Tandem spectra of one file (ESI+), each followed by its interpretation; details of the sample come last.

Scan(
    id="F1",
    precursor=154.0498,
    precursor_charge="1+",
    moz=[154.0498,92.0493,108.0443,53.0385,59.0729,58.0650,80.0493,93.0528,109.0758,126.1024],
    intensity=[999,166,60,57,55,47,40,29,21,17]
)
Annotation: Ion C7H8NO3+, likely [M+H]+ of C7H7NO3; structure open. Observed at 17.8 min.
Assigned peaks: m/z 53.0385 C4H5+; m/z 80.0493 C5H6N+ loss of C2H2O3; m/z 92.0493 C6H6N+ loss of CH2O3; m/z 108.0443 C6H6NO+ loss of CH2O2; m/z 154.0498 precursor

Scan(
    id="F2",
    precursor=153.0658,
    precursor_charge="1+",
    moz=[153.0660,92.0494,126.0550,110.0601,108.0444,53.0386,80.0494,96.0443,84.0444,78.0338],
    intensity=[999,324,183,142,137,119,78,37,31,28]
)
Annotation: [M+H]+ of C7H8N2O2: N1-Methyl-2-pyridone-5-carboxamide, Cn1cc(C(N)=O)ccc1=O, or an isomer much like it. Class: Pyridines and derivatives. Observed at 17.9 min.
Structure candidates for C7H8N2O2 [M+H]+, most likely first: N1-Methyl-2-pyridone-5-carboxamide, Cn1cc(C(N)=O)ccc1=O, p=48%; not listed, p=52%
Assigned peaks: m/z 53.0386 C4H5+; m/z 78.0338 C5H4N+ loss of C2H5NO2; m/z 80.0494 C5H6N+ loss of C2H3NO2; m/z 84.0444 C4H6NO+ loss of C3H3NO; m/z 92.0494 C6H6N+ loss of CH3NO2; m/z 96.0443 C5H6NO+ loss of C2H3NO; m/z 108.0444 C6H6NO+ loss of CH3NO; m/z 110.0601 C6H8NO+ loss of HNCO; m/z 126.0550 C6H8NO2+ loss of HCN; m/z 153.0660 precursor

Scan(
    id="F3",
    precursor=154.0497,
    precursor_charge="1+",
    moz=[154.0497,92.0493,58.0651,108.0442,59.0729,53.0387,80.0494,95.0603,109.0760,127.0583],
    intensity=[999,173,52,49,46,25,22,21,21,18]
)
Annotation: Ion C7H8NO3+, likely [M+H]+ of C7H7NO3; structure open. Observed at 17.9 min.
Assigned peaks: m/z 53.0387 C4H5+; m/z 80.0494 C5H6N+ loss of C2H2O3; m/z 92.0493 C6H6N+ loss of CH2O3; m/z 108.0442 C6H6NO+ loss of CH2O2; m/z 154.0497 precursor

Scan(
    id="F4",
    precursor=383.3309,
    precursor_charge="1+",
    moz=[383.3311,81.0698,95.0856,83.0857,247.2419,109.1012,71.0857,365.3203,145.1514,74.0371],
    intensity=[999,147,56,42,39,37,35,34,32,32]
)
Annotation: The ion is C27H43O+. Class: Steroids and steroid derivatives. Observed at 17.9 min.
Assigned peaks: m/z 71.0857 C5H11+; m/z 81.0698 C6H9+; m/z 83.0857 C6H11+; m/z 95.0856 C7H11+; m/z 109.1012 C8H13+; m/z 247.2419 C18H31+; m/z 365.3203 C27H41+ loss of H2O; m/z 383.3311 precursor

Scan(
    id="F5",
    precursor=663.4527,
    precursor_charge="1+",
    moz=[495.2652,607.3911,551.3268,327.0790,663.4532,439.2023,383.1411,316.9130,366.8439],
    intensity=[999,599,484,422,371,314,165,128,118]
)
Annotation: Formula C42H63O4P, ion [M+H]+. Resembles Tris(2,4-di-tert-butylphenyl)phosphate (CC(C)(C)c1ccc(OP(=O)(Oc2ccc(C(C)(C)C)cc2C(C)(C)C)Oc2ccc(C(C)(C)C)cc2C(C)(C)C)c(C(C)(C)C)c1) but not peak for peak; possibly an isomer. Class: Organic phosphoric acids and derivatives. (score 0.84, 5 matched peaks). Observed at 17.9 min.
Assigned peaks: m/z 383.1411 C22H24O4P+; m/z 439.2023 C26H32O4P+; m/z 495.2652 C30H40O4P+; m/z 551.3268 C34H48O4P+; m/z 607.3911 C38H56O4P+ loss of C4H8; m/z 663.4532 precursor

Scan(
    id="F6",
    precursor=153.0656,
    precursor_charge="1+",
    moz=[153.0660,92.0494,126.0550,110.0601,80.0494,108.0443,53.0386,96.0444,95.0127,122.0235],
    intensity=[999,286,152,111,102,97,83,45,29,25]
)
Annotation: Formula C7H8N2O2, ion [M+H]+. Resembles N1-Methyl-2-pyridone-5-carboxamide (Cn1cc(C(=N)O)ccc1=O) but not peak for peak; possibly an isomer. The spectrum does not separate it from Cn1ccc(=O)c(C(=N)O)c1. Belongs to Organoheterocyclic compounds > Pyridines and derivatives. Observed at 17.9 min.
Assigned peaks: m/z 53.0386 C4H5+; m/z 80.0494 C5H6N+ loss of C2H3NO2; m/z 92.0494 C6H6N+ loss of CH3NO2; m/z 108.0443 C6H6NO+ loss of CH3NO; m/z 110.0601 C6H8NO+ loss of HNCO; m/z 122.0235 C6H4NO2+ loss of CH5N; m/z 153.0660 precursor

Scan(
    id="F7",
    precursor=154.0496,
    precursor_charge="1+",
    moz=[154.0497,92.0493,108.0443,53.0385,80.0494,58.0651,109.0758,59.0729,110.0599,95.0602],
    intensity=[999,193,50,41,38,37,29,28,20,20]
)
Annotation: Ion C7H8NO3+, likely [M+H]+ of C7H7NO3; structure open. Observed at 17.9 min.
Assigned peaks: m/z 53.0385 C4H5+; m/z 80.0494 C5H6N+ loss of C2H2O3; m/z 92.0493 C6H6N+ loss of CH2O3; m/z 108.0443 C6H6NO+ loss of CH2O2; m/z 110.0599 C6H8NO+ loss of CO2; m/z 154.0497 precursor

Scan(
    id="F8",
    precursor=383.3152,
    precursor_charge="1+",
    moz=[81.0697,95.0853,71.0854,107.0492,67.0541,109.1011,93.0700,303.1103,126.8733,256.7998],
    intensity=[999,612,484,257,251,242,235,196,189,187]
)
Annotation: The ion is C23H43O4+. May be an in-source fragment. Observed at 17.9 min.
Assigned peaks: m/z 67.0541 C5H7+; m/z 71.0854 C5H11+; m/z 81.0697 C6H9+; m/z 93.0700 C7H9+; m/z 95.0853 C7H11+; m/z 107.0492 C7H7O+; m/z 109.1011 C8H13+

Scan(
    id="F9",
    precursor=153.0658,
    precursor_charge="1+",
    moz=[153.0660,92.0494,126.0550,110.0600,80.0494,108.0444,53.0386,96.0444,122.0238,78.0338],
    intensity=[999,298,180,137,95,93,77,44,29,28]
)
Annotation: [M+H]+ of C7H8N2O2. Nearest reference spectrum N1-Methyl-2-pyridone-5-carboxamide, O=c1ccc(C(=N)O)cn1C; the fit is partial, so an isomer is as likely. Class: Pyridines and derivatives. Observed at 18.0 min.
Assigned peaks: m/z 53.0386 C4H5+; m/z 78.0338 C5H4N+ loss of C2H5NO2; m/z 80.0494 C5H6N+ loss of C2H3NO2; m/z 92.0494 C6H6N+ loss of CH3NO2; m/z 108.0444 C6H6NO+ loss of CH3NO; m/z 110.0600 C6H8NO+ loss of HNCO; m/z 122.0238 C6H4NO2+ loss of CH5N; m/z 153.0660 precursor

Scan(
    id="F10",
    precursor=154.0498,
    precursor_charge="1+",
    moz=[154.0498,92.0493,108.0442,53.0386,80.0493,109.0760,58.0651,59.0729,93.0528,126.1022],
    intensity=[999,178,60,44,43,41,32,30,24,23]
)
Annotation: Ion C7H8NO3+, likely [M+H]+ of C7H7NO3; structure open. Observed at 18.0 min.
Assigned peaks: m/z 53.0386 C4H5+; m/z 80.0493 C5H6N+ loss of C2H2O3; m/z 92.0493 C6H6N+ loss of CH2O3; m/z 108.0442 C6H6NO+ loss of CH2O2; m/z 154.0498 precursor

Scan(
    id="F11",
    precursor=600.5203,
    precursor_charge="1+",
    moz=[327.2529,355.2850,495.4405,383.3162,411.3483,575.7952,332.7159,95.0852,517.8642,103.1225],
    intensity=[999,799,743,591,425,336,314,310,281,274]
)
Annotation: Lipid: TG 32:0 (C35H66O6, [M+NH4]+). Observed at 18.0 min.
Assigned peaks: m/z 95.0852 C7H11+; m/z 327.2529 C19H35O4+; m/z 383.3162 C23H43O4+; m/z 495.4405 C31H59O4+

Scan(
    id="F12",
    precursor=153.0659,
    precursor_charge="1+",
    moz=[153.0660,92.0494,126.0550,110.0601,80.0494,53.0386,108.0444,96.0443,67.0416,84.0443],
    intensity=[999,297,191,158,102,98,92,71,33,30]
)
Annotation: Level 3: C7H8N2O2 | [M+H]+ | N1-Methyl-2-pyridone-5-carboxamide or isomer | Cn1cc(C(=N)O)ccc1=O. Belongs to Pyridines and derivatives. Observed at 18.0 min.
Assigned peaks: m/z 53.0386 C4H5+; m/z 80.0494 C5H6N+ loss of C2H3NO2; m/z 84.0443 C4H6NO+ loss of C3H3NO; m/z 92.0494 C6H6N+ loss of CH3NO2; m/z 108.0444 C6H6NO+ loss of CH3NO; m/z 110.0601 C6H8NO+ loss of HNCO; m/z 153.0660 precursor

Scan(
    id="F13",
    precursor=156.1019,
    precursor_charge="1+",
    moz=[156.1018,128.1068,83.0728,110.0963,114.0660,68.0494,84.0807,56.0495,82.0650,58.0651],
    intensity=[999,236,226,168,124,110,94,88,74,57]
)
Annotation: The ion is C8H14NO2+. Observed at 18.0 min.
Assigned peaks: m/z 56.0495 C3H6N+; m/z 58.0651 C3H8N+ loss of C5H6O2; m/z 68.0494 C4H6N+ loss of C4H8O2; m/z 82.0650 C5H8N+ loss of C3H6O2; m/z 84.0807 C5H10N+ loss of C3H4O2; m/z 110.0963 C7H12N+ loss of CH2O2; m/z 128.1068 C7H14NO+ loss of CO; m/z 156.1018 precursor

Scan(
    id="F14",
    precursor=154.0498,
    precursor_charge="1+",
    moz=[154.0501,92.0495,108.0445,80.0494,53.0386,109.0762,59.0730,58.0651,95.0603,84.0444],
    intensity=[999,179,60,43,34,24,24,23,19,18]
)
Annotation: Ion C7H8NO3+, likely [M+H]+ of C7H7NO3; structure open. Observed at 18.0 min.
Assigned peaks: m/z 53.0386 C4H5+; m/z 80.0494 C5H6N+ loss of C2H2O3; m/z 84.0444 C4H6NO+ loss of C3H2O2; m/z 92.0495 C6H6N+ loss of CH2O3; m/z 108.0445 C6H6NO+ loss of CH2O2; m/z 154.0501 precursor

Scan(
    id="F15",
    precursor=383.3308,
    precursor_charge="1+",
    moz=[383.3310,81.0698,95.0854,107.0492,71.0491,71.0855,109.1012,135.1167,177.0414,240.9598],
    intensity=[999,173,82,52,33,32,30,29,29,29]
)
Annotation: The ion is C27H43O+. Class: Steroids and steroid derivatives. Observed at 18.0 min.
Assigned peaks: m/z 71.0491 C4H7O+; m/z 71.0855 C5H11+; m/z 81.0698 C6H9+; m/z 95.0854 C7H11+; m/z 107.0492 C7H7O+; m/z 109.1012 C8H13+; m/z 135.1167 C10H15+; m/z 383.3310 precursor

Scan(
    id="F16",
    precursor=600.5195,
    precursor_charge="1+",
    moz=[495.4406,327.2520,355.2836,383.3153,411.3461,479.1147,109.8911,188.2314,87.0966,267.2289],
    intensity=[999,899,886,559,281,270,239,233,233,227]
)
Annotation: triacylglycerol; TG 32:0; C35H66O6; [M+NH4]+. Sum composition; the individual chains are not resolved. Observed at 18.1 min.
Assigned peaks: m/z 327.2520 C19H35O4+; m/z 355.2836 C21H39O4+; m/z 383.3153 C23H43O4+; m/z 411.3461 C25H47O4+; m/z 495.4406 C31H59O4+

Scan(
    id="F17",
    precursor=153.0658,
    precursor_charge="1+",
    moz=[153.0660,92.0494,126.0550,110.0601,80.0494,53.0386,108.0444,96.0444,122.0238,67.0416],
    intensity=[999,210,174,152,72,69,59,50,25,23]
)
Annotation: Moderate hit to N1-Methyl-2-pyridone-5-carboxamide, Cn1cc(C(=N)O)ccc1=O; C7H8N2O2 as [M+H]+. The formula is firmer than the structure. Compound class: Organoheterocyclic compounds / Pyridines and derivatives. Observed at 18.1 min.
Assigned peaks: m/z 53.0386 C4H5+; m/z 80.0494 C5H6N+ loss of C2H3NO2; m/z 92.0494 C6H6N+ loss of CH3NO2; m/z 108.0444 C6H6NO+ loss of CH3NO; m/z 110.0601 C6H8NO+ loss of HNCO; m/z 122.0238 C6H4NO2+ loss of CH5N; m/z 153.0660 precursor

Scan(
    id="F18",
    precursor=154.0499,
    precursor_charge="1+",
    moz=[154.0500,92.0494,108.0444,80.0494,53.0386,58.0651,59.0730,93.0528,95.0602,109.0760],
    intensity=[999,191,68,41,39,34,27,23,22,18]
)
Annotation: Ion C7H8NO3+, likely [M+H]+ of C7H7NO3; structure open. Observed at 18.1 min.
Assigned peaks: m/z 53.0386 C4H5+; m/z 80.0494 C5H6N+ loss of C2H2O3; m/z 92.0494 C6H6N+ loss of CH2O3; m/z 108.0444 C6H6NO+ loss of CH2O2; m/z 154.0500 precursor

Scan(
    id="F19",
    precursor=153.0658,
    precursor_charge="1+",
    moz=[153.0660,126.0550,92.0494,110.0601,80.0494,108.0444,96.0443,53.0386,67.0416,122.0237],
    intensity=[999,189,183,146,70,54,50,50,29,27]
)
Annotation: [M+H]+ of C7H8N2O2: N1-Methyl-2-pyridone-5-carboxamide, Cn1cc(C(N)=O)ccc1=O, or an isomer much like it. Class: Pyridines and derivatives. Observed at 18.1 min.
Structure candidates for C7H8N2O2 [M+H]+, most likely first: N1-Methyl-2-pyridone-5-carboxamide, Cn1cc(C(N)=O)ccc1=O, p=48%; not listed, p=52%
Assigned peaks: m/z 53.0386 C4H5+; m/z 80.0494 C5H6N+ loss of C2H3NO2; m/z 92.0494 C6H6N+ loss of CH3NO2; m/z 96.0443 C5H6NO+ loss of C2H3NO; m/z 108.0444 C6H6NO+ loss of CH3NO; m/z 110.0601 C6H8NO+ loss of HNCO; m/z 122.0237 C6H4NO2+ loss of CH5N; m/z 126.0550 C6H8NO2+ loss of HCN; m/z 153.0660 precursor

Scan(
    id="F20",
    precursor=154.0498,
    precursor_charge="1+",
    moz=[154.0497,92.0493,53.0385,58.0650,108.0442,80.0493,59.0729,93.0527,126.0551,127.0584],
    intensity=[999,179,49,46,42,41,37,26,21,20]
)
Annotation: Ion C7H8NO3+, likely [M+H]+ of C7H7NO3; structure open. Observed at 18.1 min.
Assigned peaks: m/z 53.0385 C4H5+; m/z 80.0493 C5H6N+ loss of C2H2O3; m/z 92.0493 C6H6N+ loss of CH2O3; m/z 108.0442 C6H6NO+ loss of CH2O2; m/z 126.0551 C6H8NO2+ loss of CO; m/z 154.0497 precursor

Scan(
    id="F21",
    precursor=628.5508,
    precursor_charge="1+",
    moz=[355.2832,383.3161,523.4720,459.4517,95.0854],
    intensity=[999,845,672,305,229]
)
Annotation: Ion formula probably C37H74NO6+. Observed at 18.1 min.
Assigned peaks: m/z 95.0854 C7H11+; m/z 355.2832 C21H39O4+; m/z 383.3161 C23H43O4+; m/z 523.4720 C33H63O4+

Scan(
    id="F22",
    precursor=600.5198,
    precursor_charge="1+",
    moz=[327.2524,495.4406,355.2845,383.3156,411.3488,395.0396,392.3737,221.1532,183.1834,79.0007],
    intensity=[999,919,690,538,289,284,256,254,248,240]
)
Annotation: triacylglycerol; TG 32:0; C35H66O6; [M+NH4]+. Only the total of carbons and double bonds is known. Observed at 18.2 min.
Assigned peaks: m/z 221.1532 C14H21O2+; m/z 327.2524 C19H35O4+; m/z 355.2845 C21H39O4+; m/z 383.3156 C23H43O4+; m/z 495.4406 C31H59O4+

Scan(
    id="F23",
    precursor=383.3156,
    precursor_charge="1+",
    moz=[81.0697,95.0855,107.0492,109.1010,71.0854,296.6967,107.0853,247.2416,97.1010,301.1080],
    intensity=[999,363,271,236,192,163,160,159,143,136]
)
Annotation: The ion is C23H43O4+. May be an in-source fragment. Observed at 18.2 min.
Assigned peaks: m/z 71.0854 C5H11+; m/z 81.0697 C6H9+; m/z 95.0855 C7H11+; m/z 97.1010 C7H13+; m/z 107.0492 C7H7O+; m/z 107.0853 C8H11+; m/z 109.1010 C8H13+; m/z 247.2416 C18H31+

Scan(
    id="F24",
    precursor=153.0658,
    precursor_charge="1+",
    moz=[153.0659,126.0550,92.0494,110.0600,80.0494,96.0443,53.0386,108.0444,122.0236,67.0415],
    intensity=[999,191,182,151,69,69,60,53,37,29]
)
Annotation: [M+H]+ of C7H8N2O2: N1-Methyl-2-pyridone-5-carboxamide, Cn1cc(C(N)=O)ccc1=O, or an isomer much like it. Class: Pyridines and derivatives. Observed at 18.2 min.
Structure candidates for C7H8N2O2 [M+H]+, most likely first: N1-Methyl-2-pyridone-5-carboxamide, Cn1cc(C(N)=O)ccc1=O, p=48%; not listed, p=52%
Assigned peaks: m/z 53.0386 C4H5+; m/z 80.0494 C5H6N+ loss of C2H3NO2; m/z 92.0494 C6H6N+ loss of CH3NO2; m/z 96.0443 C5H6NO+ loss of C2H3NO; m/z 108.0444 C6H6NO+ loss of CH3NO; m/z 110.0600 C6H8NO+ loss of HNCO; m/z 122.0236 C6H4NO2+ loss of CH5N; m/z 126.0550 C6H8NO2+ loss of HCN; m/z 153.0659 precursor

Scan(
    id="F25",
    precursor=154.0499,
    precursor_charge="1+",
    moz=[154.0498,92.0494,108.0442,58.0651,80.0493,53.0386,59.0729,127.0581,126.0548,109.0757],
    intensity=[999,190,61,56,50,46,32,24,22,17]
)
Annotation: Ion C7H8NO3+, likely [M+H]+ of C7H7NO3; structure open. Observed at 18.2 min.
Assigned peaks: m/z 53.0386 C4H5+; m/z 80.0493 C5H6N+ loss of C2H2O3; m/z 92.0494 C6H6N+ loss of CH2O3; m/z 108.0442 C6H6NO+ loss of CH2O2; m/z 126.0548 C6H8NO2+ loss of CO; m/z 154.0498 precursor

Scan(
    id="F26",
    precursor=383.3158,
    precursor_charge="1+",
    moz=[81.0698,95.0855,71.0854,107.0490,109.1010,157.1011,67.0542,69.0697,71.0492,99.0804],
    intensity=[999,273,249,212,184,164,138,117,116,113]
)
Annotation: The ion is C23H43O4+. May be an in-source fragment. Observed at 18.2 min.
Assigned peaks: m/z 67.0542 C5H7+; m/z 69.0697 C5H9+; m/z 71.0492 C4H7O+; m/z 71.0854 C5H11+; m/z 81.0698 C6H9+; m/z 95.0855 C7H11+; m/z 99.0804 C6H11O+; m/z 107.0490 C7H7O+; m/z 109.1010 C8H13+; m/z 157.1011 C12H13+

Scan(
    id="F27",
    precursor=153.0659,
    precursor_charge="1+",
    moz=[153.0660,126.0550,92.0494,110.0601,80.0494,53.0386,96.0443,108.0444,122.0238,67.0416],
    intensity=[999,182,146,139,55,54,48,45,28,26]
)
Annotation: [M+H]+ of C7H8N2O2: N1-Methyl-2-pyridone-5-carboxamide, Cn1cc(C(N)=O)ccc1=O, or an isomer much like it. Class: Pyridines and derivatives. Observed at 18.2 min.
Structure candidates for C7H8N2O2 [M+H]+, most likely first: N1-Methyl-2-pyridone-5-carboxamide, Cn1cc(C(N)=O)ccc1=O, p=48%; not listed, p=52%
Assigned peaks: m/z 53.0386 C4H5+; m/z 80.0494 C5H6N+ loss of C2H3NO2; m/z 92.0494 C6H6N+ loss of CH3NO2; m/z 96.0443 C5H6NO+ loss of C2H3NO; m/z 108.0444 C6H6NO+ loss of CH3NO; m/z 110.0601 C6H8NO+ loss of HNCO; m/z 122.0238 C6H4NO2+ loss of CH5N; m/z 126.0550 C6H8NO2+ loss of HCN; m/z 153.0660 precursor

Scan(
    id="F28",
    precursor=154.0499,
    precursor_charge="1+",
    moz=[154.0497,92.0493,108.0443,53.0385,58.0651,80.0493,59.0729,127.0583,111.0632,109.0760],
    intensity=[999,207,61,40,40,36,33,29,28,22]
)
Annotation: Ion C7H8NO3+, likely [M+H]+ of C7H7NO3; structure open. Observed at 18.3 min.
Assigned peaks: m/z 53.0385 C4H5+; m/z 80.0493 C5H6N+ loss of C2H2O3; m/z 92.0493 C6H6N+ loss of CH2O3; m/z 108.0443 C6H6NO+ loss of CH2O2; m/z 154.0497 precursor

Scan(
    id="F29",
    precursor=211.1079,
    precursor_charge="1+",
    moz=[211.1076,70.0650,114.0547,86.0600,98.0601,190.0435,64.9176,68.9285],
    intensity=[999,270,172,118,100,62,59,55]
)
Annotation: Ion C10H15N2O3+, likely [M+H]+ of C10H14N2O3; structure open. Class: Carboxylic acids and derivatives. Observed at 18.3 min.
Structure candidates for C10H14N2O3 [M+H]+, most likely first: Cyclic-Pro-hyp, O=C1C2CC(O)CN2C(=O)C2CCCN12, p=51%; not listed, p=49%
Assigned peaks: m/z 70.0650 C4H8N+; m/z 86.0600 C4H8NO+; m/z 98.0601 C5H8NO+; m/z 114.0547 C5H8NO2+ loss of C5H7NO; m/z 211.1076 precursor

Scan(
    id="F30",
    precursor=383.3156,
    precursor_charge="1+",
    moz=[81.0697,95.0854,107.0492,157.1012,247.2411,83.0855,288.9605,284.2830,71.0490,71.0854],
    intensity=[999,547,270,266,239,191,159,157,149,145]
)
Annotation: The ion is C23H43O4+. May be an in-source fragment. Observed at 18.3 min.
Assigned peaks: m/z 71.0490 C4H7O+; m/z 71.0854 C5H11+; m/z 81.0697 C6H9+; m/z 83.0855 C6H11+; m/z 95.0854 C7H11+; m/z 107.0492 C7H7O+; m/z 157.1012 C12H13+; m/z 247.2411 C18H31+

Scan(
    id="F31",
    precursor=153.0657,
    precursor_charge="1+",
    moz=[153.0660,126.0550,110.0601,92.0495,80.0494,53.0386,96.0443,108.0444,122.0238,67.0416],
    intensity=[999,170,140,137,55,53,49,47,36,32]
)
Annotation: [M+H]+ of C7H8N2O2: N1-Methyl-2-pyridone-5-carboxamide, Cn1cc(C(N)=O)ccc1=O, or an isomer much like it. Class: Pyridines and derivatives. Observed at 18.3 min.
Structure candidates for C7H8N2O2 [M+H]+, most likely first: N1-Methyl-2-pyridone-5-carboxamide, Cn1cc(C(N)=O)ccc1=O, p=48%; not listed, p=52%
Assigned peaks: m/z 53.0386 C4H5+; m/z 80.0494 C5H6N+ loss of C2H3NO2; m/z 92.0495 C6H6N+ loss of CH3NO2; m/z 96.0443 C5H6NO+ loss of C2H3NO; m/z 108.0444 C6H6NO+ loss of CH3NO; m/z 110.0601 C6H8NO+ loss of HNCO; m/z 122.0238 C6H4NO2+ loss of CH5N; m/z 126.0550 C6H8NO2+ loss of HCN; m/z 153.0660 precursor

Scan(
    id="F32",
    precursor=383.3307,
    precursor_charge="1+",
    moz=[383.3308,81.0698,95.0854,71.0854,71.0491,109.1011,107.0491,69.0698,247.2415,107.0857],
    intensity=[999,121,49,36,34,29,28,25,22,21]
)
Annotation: The ion is C27H43O+. Class: Steroids and steroid derivatives. Observed at 18.3 min.
Assigned peaks: m/z 69.0698 C5H9+; m/z 71.0491 C4H7O+; m/z 71.0854 C5H11+; m/z 81.0698 C6H9+; m/z 95.0854 C7H11+; m/z 107.0491 C7H7O+; m/z 107.0857 C8H11+; m/z 109.1011 C8H13+; m/z 247.2415 C18H31+; m/z 383.3308 precursor

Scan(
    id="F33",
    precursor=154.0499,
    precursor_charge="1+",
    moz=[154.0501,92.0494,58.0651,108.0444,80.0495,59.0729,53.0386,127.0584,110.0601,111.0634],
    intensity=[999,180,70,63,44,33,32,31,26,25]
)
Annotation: Ion C7H8NO3+, likely [M+H]+ of C7H7NO3; structure open. Observed at 18.3 min.
Assigned peaks: m/z 53.0386 C4H5+; m/z 80.0495 C5H6N+ loss of C2H2O3; m/z 92.0494 C6H6N+ loss of CH2O3; m/z 108.0444 C6H6NO+ loss of CH2O2; m/z 110.0601 C6H8NO+ loss of CO2; m/z 154.0501 precursor

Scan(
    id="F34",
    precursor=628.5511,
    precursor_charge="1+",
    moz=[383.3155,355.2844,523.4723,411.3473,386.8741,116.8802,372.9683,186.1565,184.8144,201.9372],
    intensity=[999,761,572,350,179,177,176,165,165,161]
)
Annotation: Ion C37H74NO6+, likely [M+NH4]+ of C37H70O6; structure open. Class: Glycerolipids. Observed at 18.3 min.
Assigned peaks: m/z 355.2844 C21H39O4+; m/z 383.3155 C23H43O4+; m/z 411.3473 C25H47O4+; m/z 523.4723 C33H63O4+

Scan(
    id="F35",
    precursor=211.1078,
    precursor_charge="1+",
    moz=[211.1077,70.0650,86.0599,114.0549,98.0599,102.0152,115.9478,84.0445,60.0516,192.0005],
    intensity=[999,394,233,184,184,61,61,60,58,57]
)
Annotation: Ion C10H15N2O3+, likely [M+H]+ of C10H14N2O3; structure open. Class: Carboxylic acids and derivatives. Observed at 18.3 min.
Structure candidates for C10H14N2O3 [M+H]+, most likely first: Cyclic-Pro-hyp, O=C1C2CC(O)CN2C(=O)C2CCCN12, p=51%; not listed, p=49%
Assigned peaks: m/z 70.0650 C4H8N+; m/z 84.0445 C4H6NO+; m/z 86.0599 C4H8NO+; m/z 98.0599 C5H8NO+; m/z 114.0549 C5H8NO2+ loss of C5H7NO; m/z 211.1077 precursor

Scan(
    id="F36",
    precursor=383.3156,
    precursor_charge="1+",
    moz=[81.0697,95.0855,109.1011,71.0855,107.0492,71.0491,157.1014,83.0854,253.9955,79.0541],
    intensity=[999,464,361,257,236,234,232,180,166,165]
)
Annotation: The ion is C23H43O4+. May be an in-source fragment. Observed at 18.3 min.
Assigned peaks: m/z 71.0491 C4H7O+; m/z 71.0855 C5H11+; m/z 79.0541 C6H7+; m/z 81.0697 C6H9+; m/z 83.0854 C6H11+; m/z 95.0855 C7H11+; m/z 107.0492 C7H7O+; m/z 109.1011 C8H13+; m/z 157.1014 C12H13+

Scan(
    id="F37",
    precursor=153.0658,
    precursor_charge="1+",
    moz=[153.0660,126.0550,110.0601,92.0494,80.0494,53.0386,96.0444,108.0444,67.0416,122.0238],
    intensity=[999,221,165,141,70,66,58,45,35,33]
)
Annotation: [M+H]+ of C7H8N2O2: N1-Methyl-2-pyridone-5-carboxamide, Cn1cc(C(N)=O)ccc1=O, or an isomer much like it. Class: Pyridines and derivatives. Observed at 18.3 min.
Structure candidates for C7H8N2O2 [M+H]+, most likely first: N1-Methyl-2-pyridone-5-carboxamide, Cn1cc(C(N)=O)ccc1=O, p=48%; not listed, p=52%
Assigned peaks: m/z 53.0386 C4H5+; m/z 80.0494 C5H6N+ loss of C2H3NO2; m/z 92.0494 C6H6N+ loss of CH3NO2; m/z 96.0444 C5H6NO+ loss of C2H3NO; m/z 108.0444 C6H6NO+ loss of CH3NO; m/z 110.0601 C6H8NO+ loss of HNCO; m/z 122.0238 C6H4NO2+ loss of CH5N; m/z 126.0550 C6H8NO2+ loss of HCN; m/z 153.0660 precursor

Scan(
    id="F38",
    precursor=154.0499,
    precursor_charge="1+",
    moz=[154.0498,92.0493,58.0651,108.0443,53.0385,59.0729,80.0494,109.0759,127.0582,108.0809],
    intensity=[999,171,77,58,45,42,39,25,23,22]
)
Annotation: Ion C7H8NO3+, likely [M+H]+ of C7H7NO3; structure open. Observed at 18.4 min.
Assigned peaks: m/z 53.0385 C4H5+; m/z 80.0494 C5H6N+ loss of C2H2O3; m/z 92.0493 C6H6N+ loss of CH2O3; m/z 108.0443 C6H6NO+ loss of CH2O2; m/z 154.0498 precursor

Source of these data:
Instrument: Orbitrap Fusion Lumos
Sample: method: C18 reverse phase, positive ESI, Orbitrap Fusion Lumos; run type: blank
Title: Bile salt hydrolase Inhibitor (GR-7) and Cholic acid (CA)/Deoxycholic Acid (DCA) treated Bifidobacterium Samples
Repository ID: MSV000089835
